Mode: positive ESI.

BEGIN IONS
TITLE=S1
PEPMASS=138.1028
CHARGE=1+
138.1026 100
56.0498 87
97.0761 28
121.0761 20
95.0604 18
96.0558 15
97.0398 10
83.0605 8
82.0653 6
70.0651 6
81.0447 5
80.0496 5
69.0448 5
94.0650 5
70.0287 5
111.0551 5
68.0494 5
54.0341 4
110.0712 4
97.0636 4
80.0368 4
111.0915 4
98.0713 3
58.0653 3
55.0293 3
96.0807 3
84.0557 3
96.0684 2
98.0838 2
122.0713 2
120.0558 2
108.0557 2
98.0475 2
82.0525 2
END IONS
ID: The ion is C7H12N3+. Estimated probability 1.00. Observed at 9.6 min.
Peak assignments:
- 54.0341 C3H4N+ loss of C4H8N2
- 56.0498 C3H6N+ loss of C4H6N2
- 68.0494 C4H6N+ loss of C3H6N2
- 69.0448 C3H5N2+ loss of C4H7N
- 70.0651 C4H8N+ loss of C3H4N2
- 80.0496 C5H6N+ loss of C2H6N2
- 81.0447 C4H5N2+ loss of C3H7N
- 82.0653 C5H8N+ loss of C2H4N2
- 83.0605 C4H7N2+ loss of C3H5N
- 94.0650 C6H8N+ loss of CH4N2
- 95.0604 C5H7N2+ loss of C2H5N
- 96.0558 C4H6N3+ loss of C3H6
- 97.0761 C5H9N2+ loss of C2H3N
- 110.0712 C5H8N3+ loss of C2H4
- 111.0915 C6H11N2+ loss of HCN
- 121.0761 C7H9N2+ loss of NH3
- 138.1026 precursor

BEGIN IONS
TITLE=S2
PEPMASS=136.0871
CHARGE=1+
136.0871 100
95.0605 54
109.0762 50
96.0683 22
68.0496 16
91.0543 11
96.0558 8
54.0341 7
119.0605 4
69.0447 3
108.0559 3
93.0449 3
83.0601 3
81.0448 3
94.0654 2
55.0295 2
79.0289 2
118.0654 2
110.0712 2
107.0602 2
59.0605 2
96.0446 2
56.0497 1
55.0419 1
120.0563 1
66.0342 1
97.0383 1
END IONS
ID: The ion is C7H10N3+. Estimated probability 1.00. Observed at 9.6 min.
Peak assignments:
- 54.0341 C3H4N+ loss of C4H6N2
- 68.0496 C4H6N+ loss of C3H4N2
- 69.0447 C3H5N2+ loss of C4H5N
- 81.0448 C4H5N2+ loss of C3H5N
- 83.0601 C4H7N2+ loss of C3H3N
- 93.0449 C5H5N2+ loss of C2H5N
- 94.0654 C6H8N+ loss of CH2N2
- 95.0605 C5H7N2+ loss of C2H3N
- 96.0558 C4H6N3+ loss of C3H4
- 108.0559 C5H6N3+ loss of C2H4
- 109.0762 C6H9N2+ loss of HCN
- 119.0605 C7H7N2+ loss of NH3
- 136.0871 precursor

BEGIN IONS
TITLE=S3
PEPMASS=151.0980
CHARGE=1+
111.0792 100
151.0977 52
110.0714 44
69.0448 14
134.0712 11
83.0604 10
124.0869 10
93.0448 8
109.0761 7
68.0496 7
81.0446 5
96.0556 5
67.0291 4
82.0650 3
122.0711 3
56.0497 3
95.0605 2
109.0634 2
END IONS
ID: The ion is C7H11N4+. Estimated probability 0.99. Observed at 9.6 min.
Peak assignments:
- 68.0496 C4H6N+ loss of C3H5N3
- 69.0448 C3H5N2+ loss of C4H6N2
- 81.0446 C4H5N2+ loss of C3H6N2
- 83.0604 C4H7N2+ loss of C3H4N2
- 93.0448 C5H5N2+ loss of C2H6N2
- 96.0556 C4H6N3+ loss of C3H5N
- 109.0761 C6H9N2+ loss of CH2N2
- 110.0714 C5H8N3+ loss of C2H3N
- 124.0869 C6H10N3+ loss of HCN
- 134.0712 C7H8N3+ loss of NH3
- 151.0977 precursor

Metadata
Species: Mus musculus
Mass spectrometer: Q Exactive
Data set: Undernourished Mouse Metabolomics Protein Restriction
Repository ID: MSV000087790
